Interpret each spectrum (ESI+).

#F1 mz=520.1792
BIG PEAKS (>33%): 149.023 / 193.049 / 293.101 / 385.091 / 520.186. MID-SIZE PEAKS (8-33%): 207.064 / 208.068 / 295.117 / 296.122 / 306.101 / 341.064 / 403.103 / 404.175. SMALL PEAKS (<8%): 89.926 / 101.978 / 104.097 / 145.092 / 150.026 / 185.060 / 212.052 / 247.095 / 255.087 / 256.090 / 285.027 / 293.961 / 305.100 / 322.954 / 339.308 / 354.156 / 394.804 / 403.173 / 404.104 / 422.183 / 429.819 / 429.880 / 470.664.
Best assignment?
No annotation. tR 13.7 min.

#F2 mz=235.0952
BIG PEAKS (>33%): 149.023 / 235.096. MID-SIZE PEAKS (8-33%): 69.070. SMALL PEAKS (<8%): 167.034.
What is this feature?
The ion is C13H15O4+. Estimated probability 0.99. tR 14.0 min.
Peak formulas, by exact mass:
- 235.096 precursor
- 167.034 C8H7O4+ (loss of C5H8)
- 149.023 C8H5O3+ (loss of C5H10O)
- 69.070 C5H9+ (loss of C8H6O4)
Candidates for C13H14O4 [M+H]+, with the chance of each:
- O=C1OCCCCCOC(=O)c2ccccc21 0.09
- 4,4-dimethyl-3,5-dihydro-2,6-benzodioxonine-1,7-dione, CC1(C)COC(=O)c2ccccc2C(=O)OC1 0.05
- CC1(C)COC(=O)c2cccc(c2)C(=O)OC1 0.04
- not listed 0.82

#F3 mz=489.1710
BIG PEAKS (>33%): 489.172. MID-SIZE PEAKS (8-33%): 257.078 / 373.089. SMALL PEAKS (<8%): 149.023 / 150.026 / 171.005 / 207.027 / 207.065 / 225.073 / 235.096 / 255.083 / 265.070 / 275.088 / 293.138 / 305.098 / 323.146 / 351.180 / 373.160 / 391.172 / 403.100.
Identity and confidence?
C23H30NaO10+; most likely C23H30O10 as [M+Na]+. No structure assigned. Estimated probability 0.95. tR 13.5 min.
Peak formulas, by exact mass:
- 489.172 precursor
- 403.100 C18H20NaO9+ (loss of C5H10O)
- 391.172 C19H28NaO7+ (loss of C4H2O3)
- 373.160 C19H26NaO6+ (loss of C4H4O4)
- 373.089 C17H18NaO8+ (loss of C6H12O2)
- 351.180 C19H27O6+ (loss of C4H3NaO4)
- 323.146 C15H24NaO6+ (loss of C8H6O4)
- 305.098 C14H18NaO6+ (loss of C9H12O4)
- 293.138 C16H21O5+ (loss of C7H9NaO5)
- 275.088 C13H16NaO5+
- 265.070 C13H13O6+
- 257.078 C13H14NaO4+
- 255.083 C10H16NaO6+
- 235.096 C13H15O4+
- 225.073 C9H14NaO5+
- 207.065 C11H11O4+
- 149.023 C8H5O3+

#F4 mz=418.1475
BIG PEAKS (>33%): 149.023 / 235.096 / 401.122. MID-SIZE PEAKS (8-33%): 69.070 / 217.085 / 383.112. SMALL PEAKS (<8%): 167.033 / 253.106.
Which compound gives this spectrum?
C21H24NO8+; most likely C21H20O8 as [M+NH4]+. No structure assigned. Estimated probability 1.00. tR 14.0 min.
Peak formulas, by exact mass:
- 401.122 C21H21O8+ (loss of NH3)
- 383.112 C21H19O7+ (loss of H2O + NH3)
- 235.096 C13H15O4+ (loss of C8H9NO4)
- 217.085 C13H13O3+
- 149.023 C8H5O3+
- 69.070 C5H9+
Candidates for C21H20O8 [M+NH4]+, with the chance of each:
- CC(C)(COC(=O)c1ccc(C(=O)O)cc1)COC(=O)c1ccc(C(=O)O)cc1 0.17
- CC(C)(COC(=O)c1ccccc1C(=O)O)COC(=O)c1ccccc1C(=O)O 0.07
- CC(C)(COC(=O)c1cccc(C(=O)O)c1)COC(=O)c1cccc(C(=O)O)c1 0.07
- 4-[5-(4-carboxybenzoyl)oxypentoxycarbonyl]benzoic acid, O=C(O)c1ccc(C(=O)OCCCCCOC(=O)c2ccc(C(=O)O)cc2)cc1 0.04
- not listed 0.65

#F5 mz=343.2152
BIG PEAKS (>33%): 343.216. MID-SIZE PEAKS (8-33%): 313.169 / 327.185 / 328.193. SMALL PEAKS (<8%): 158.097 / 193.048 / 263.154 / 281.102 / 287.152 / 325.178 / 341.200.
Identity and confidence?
The ion is C24H27N2+. Estimated probability 1.00. tR 13.8 min.
Peak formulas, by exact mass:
- 343.216 precursor
- 328.193 C23H24N2+•
- 327.185 C23H23N2+ (loss of CH4)
- 313.169 C22H21N2+ (loss of C2H6)

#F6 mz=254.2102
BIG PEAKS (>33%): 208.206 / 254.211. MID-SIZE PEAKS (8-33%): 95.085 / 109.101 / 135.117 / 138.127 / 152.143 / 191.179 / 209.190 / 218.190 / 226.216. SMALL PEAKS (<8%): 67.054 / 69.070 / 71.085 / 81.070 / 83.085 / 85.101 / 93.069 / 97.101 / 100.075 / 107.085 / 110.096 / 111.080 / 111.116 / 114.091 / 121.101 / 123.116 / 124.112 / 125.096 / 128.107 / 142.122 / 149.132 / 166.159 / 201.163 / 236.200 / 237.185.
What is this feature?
The ion is C15H28NO2+. Estimated probability 0.99. tR 13.8 min.
Peak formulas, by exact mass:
- 254.211 precursor
- 237.185 C15H25O2+ (loss of NH3)
- 236.200 C15H26NO+ (loss of H2O)
- 226.216 C14H28NO+ (loss of CO)
- 218.190 C15H24N+ (loss of 2 H2O)
- 209.190 C14H25O+ (loss of CH3NO)
- 208.206 C14H26N+ (loss of CH2O2)
- 201.163 C15H21+ (loss of 2 H2O + NH3)
- 191.179 C14H23+ (loss of CH5NO2)
- 166.159 C11H20N+ (loss of C4H8O2)
- 152.143 C10H18N+ (loss of C5H10O2)
- 149.132 C11H17+ (loss of C4H11NO2)
- 138.127 C9H16N+ (loss of C6H12O2)
- 135.117 C10H15+ (loss of C5H13NO2)
- 128.107 C7H14NO+ (loss of C8H14O)
- 125.096 C8H13O+ (loss of C7H15NO)
- 124.112 C8H14N+ (loss of C7H14O2)
- 123.116 C9H15+ (loss of C6H13NO2)
- 121.101 C9H13+ (loss of C6H15NO2)
- 114.091 C6H12NO+ (loss of C9H16O)
- 111.116 C8H15+ (loss of C7H13NO2)
- 111.080 C7H11O+ (loss of C8H17NO)
- 110.096 C7H12N+ (loss of C8H16O2)
- 109.101 C8H13+ (loss of C7H15NO2)
- 107.085 C8H11+ (loss of C7H17NO2)
- 100.075 C5H10NO+ (loss of C10H18O)
- 97.101 C7H13+ (loss of C8H15NO2)
- 95.085 C7H11+ (loss of C8H17NO2)
- 93.069 C7H9+ (loss of C8H19NO2)
- 85.101 C6H13+ (loss of C9H15NO2)
- 83.085 C6H11+ (loss of C9H17NO2)
- 81.070 C6H9+ (loss of C9H19NO2)
- 71.085 C5H11+ (loss of C10H17NO2)
- 69.070 C5H9+ (loss of C10H19NO2)
- 67.054 C5H7+ (loss of C10H21NO2)

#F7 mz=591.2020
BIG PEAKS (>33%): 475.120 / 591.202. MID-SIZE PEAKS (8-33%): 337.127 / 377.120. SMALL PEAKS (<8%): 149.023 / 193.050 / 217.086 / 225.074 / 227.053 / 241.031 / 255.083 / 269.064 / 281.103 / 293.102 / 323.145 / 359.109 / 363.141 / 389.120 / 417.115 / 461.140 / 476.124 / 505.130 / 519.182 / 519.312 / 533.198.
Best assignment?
C27H36NaO13+; most likely C27H36O13 as [M+Na]+. No structure assigned. Estimated probability 0.95. tR 14.0 min.
Peak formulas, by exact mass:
- 591.202 precursor
- 519.182 C24H32NaO11+ (loss of C3H4O2)
- 475.120 C21H24NaO11+ (loss of C6H12O2)
- 461.140 C21H26NaO10+ (loss of C6H10O3)
- 417.115 C19H22NaO9+ (loss of C8H14O4)
- 389.120 C18H22NaO8+
- 377.120 C17H22NaO8+
- 359.109 C17H20NaO7+
- 337.127 C17H21O7+
- 269.064 C12H13O7+
- 255.083 C10H16NaO6+
- 227.053 C8H12NaO6+
- 217.086 C13H13O3+

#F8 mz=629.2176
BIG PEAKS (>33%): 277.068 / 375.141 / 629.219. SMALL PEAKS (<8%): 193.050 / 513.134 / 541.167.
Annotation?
C30H38NaO13+; most likely C30H38O13 as [M+Na]+. No structure assigned. Estimated probability 0.96. tR 13.7 min.
Peak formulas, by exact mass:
- 629.219 precursor
- 513.134 C24H26NaO11+ (loss of C6H12O2)
- 375.141 C18H24NaO7+
- 277.068 C12H14NaO6+

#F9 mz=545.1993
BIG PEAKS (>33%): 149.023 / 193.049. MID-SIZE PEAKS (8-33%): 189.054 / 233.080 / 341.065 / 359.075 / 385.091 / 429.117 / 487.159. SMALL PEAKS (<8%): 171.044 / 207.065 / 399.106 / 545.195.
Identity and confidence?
The ion is C28H33O11+. Estimated probability 0.97. tR 13.4 min.
Peak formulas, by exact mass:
- 545.195 precursor
- 487.159 C25H27O10+ (loss of C3H6O)
- 429.117 C22H21O9+ (loss of C6H12O2)
- 399.106 C21H19O8+ (loss of C7H14O3)
- 385.091 C20H17O8+ (loss of C8H16O3)
- 359.075 C18H15O8+ (loss of C10H18O3)
- 341.065 C18H13O7+
- 233.080 C13H13O4+
- 207.065 C11H11O4+
- 193.049 C10H9O4+
- 189.054 C11H9O3+
- 149.023 C8H5O3+

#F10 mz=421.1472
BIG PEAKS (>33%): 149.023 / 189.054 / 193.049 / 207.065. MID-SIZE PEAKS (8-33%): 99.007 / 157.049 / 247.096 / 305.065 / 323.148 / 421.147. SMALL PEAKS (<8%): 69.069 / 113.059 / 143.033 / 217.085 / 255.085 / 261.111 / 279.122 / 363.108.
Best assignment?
The ion is C21H25O9+. Estimated probability 0.95. tR 13.8 min.
Peak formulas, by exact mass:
- 421.147 precursor
- 363.108 C18H19O8+ (loss of C3H6O)
- 323.148 C17H23O6+ (loss of C4H2O3)
- 305.065 C15H13O7+ (loss of C6H12O2)
- 279.122 C15H19O5+ (loss of C6H6O4)
- 261.111 C15H17O4+ (loss of C6H8O5)
- 255.085 C12H15O6+ (loss of C9H10O3)
- 247.096 C14H15O4+ (loss of C7H10O5)
- 217.085 C13H13O3+
- 207.065 C11H11O4+
- 193.049 C10H9O4+
- 189.054 C11H9O3+
- 157.049 C7H9O4+
- 149.023 C8H5O3+
- 99.007 C4H3O3+

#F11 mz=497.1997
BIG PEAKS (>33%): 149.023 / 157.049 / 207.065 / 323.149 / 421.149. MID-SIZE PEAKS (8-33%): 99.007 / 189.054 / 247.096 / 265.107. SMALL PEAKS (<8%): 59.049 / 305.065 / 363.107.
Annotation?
The ion is C24H33O11+. Estimated probability 0.93. tR 13.7 min.
Peak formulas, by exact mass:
- 421.149 C21H25O9+ (loss of C3H8O2)
- 323.149 C17H23O6+ (loss of C7H10O5)
- 305.065 C15H13O7+ (loss of C9H20O4)
- 265.107 C14H17O5+
- 247.096 C14H15O4+
- 207.065 C11H11O4+
- 189.054 C11H9O3+
- 157.049 C7H9O4+
- 149.023 C8H5O3+
- 99.007 C4H3O3+
- 59.049 C3H7O+

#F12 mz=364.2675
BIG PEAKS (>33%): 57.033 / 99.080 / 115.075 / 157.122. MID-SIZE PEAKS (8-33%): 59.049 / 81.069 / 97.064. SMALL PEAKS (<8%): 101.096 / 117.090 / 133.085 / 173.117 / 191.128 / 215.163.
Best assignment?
C18H38NO6+; most likely C18H34O6 as [M+NH4]+. No structure assigned. Estimated probability 0.99. tR 13.8 min.
Peak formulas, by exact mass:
- 157.122 C9H17O2+
- 115.075 C6H11O2+
- 101.096 C6H13O+
- 99.080 C6H11O+
- 97.064 C6H9O+
- 81.069 C6H9+
- 59.049 C3H7O+
- 57.033 C3H5O+

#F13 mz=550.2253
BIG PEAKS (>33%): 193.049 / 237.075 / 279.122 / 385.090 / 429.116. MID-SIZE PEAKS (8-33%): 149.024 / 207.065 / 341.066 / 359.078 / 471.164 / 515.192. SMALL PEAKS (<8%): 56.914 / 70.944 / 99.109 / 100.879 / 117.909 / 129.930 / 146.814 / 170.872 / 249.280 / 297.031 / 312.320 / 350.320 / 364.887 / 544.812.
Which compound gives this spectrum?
C27H36NO11+; most likely C27H32O11 as [M+NH4]+. No structure assigned. Estimated probability 0.96. tR 13.9 min.
Peak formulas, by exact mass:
- 515.192 C27H31O10+ (loss of H2O + NH3)
- 471.164 C25H27O9+ (loss of C2H9NO2)
- 279.122 C15H19O5+
- 237.075 C12H13O5+
- 207.065 C11H11O4+
- 193.049 C10H9O4+
- 149.024 C8H5O3+

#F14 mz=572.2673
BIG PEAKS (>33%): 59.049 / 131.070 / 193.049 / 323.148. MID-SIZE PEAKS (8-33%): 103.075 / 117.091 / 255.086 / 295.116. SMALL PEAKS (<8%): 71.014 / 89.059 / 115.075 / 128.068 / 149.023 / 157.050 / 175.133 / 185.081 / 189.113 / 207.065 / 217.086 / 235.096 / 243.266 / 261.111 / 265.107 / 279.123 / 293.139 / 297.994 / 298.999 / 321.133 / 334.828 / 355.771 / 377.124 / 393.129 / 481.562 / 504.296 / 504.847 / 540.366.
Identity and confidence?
C27H42NO12+; most likely C27H38O12 as [M+NH4]+. No structure assigned. Estimated probability 0.92. tR 13.8 min.
Peak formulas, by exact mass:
- 323.148 C17H23O6+
- 295.116 C15H19O6+
- 279.123 C15H19O5+
- 255.086 C12H15O6+
- 235.096 C13H15O4+
- 193.049 C10H9O4+
- 185.081 C9H13O4+
- 175.133 C9H19O3+
- 157.050 C7H9O4+
- 131.070 C6H11O3+
- 117.091 C6H13O2+
- 115.075 C6H11O2+
- 103.075 C5H11O2+
- 59.049 C3H7O+

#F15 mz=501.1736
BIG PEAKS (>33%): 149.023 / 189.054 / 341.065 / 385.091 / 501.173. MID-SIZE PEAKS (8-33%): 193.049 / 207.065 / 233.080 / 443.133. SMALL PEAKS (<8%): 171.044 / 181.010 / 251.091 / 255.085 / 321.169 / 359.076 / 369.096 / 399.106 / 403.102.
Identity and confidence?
The ion is C26H29O10+. Estimated probability 0.95. tR 13.5 min.
Peak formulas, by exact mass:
- 501.173 precursor
- 443.133 C23H23O9+ (loss of C3H6O)
- 403.102 C20H19O9+ (loss of C6H10O)
- 399.106 C21H19O8+ (loss of C5H10O2)
- 385.091 C20H17O8+ (loss of C6H12O2)
- 359.076 C18H15O8+ (loss of C8H14O2)
- 341.065 C18H13O7+ (loss of C8H16O3)
- 321.169 C18H25O5+ (loss of C8H4O5)
- 233.080 C13H13O4+
- 207.065 C11H11O4+
- 193.049 C10H9O4+
- 189.054 C11H9O3+
- 171.044 C11H7O2+
- 149.023 C8H5O3+

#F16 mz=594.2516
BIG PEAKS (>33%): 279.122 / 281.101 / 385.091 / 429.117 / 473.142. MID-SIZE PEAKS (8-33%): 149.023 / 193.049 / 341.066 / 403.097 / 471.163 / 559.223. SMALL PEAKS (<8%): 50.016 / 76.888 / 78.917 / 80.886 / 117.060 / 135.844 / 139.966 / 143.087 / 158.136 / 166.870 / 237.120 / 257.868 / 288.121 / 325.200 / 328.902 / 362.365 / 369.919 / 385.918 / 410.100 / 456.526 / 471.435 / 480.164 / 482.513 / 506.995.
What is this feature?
Unassigned. tR 14.1 min.

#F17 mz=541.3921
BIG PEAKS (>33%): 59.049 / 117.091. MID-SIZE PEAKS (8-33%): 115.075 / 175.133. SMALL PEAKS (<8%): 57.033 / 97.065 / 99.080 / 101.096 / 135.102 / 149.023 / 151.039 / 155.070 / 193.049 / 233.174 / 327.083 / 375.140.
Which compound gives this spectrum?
[M+H]+, C27H56O10, CC(O)COC(C)COC(C)COC(C)COC(C)COC(C)COC(C)COC(C)COC(C)CO, PPG (9) [level 2]. Class: Organic oxygen compounds > Organooxygen compounds. tR 13.9 min.
Peak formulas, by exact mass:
- 233.174 C12H25O4+
- 175.133 C9H19O3+
- 117.091 C6H13O2+
- 115.075 C6H11O2+
- 101.096 C6H13O+
- 99.080 C6H11O+
- 59.049 C3H7O+
- 57.033 C3H5O+

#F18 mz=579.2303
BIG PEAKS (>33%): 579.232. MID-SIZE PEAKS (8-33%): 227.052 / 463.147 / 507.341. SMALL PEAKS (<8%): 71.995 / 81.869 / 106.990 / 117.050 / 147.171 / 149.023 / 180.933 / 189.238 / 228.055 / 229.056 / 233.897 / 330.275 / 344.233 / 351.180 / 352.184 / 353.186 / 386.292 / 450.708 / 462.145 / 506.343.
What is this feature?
Not annotated. tR 14.1 min.

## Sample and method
Source given for the study: environmental samples
Instrument: LTQ Orbitrap Elite
Preparation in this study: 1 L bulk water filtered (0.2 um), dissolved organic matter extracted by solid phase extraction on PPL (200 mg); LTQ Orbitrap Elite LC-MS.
Extract: solid phase extraction, PPL 200 mg
Material: bulk seawater dissolved organic matter
Data set: IIN - SeaScape2019 Bloom1+2 Bulk Water Community Metabolome (DOM)
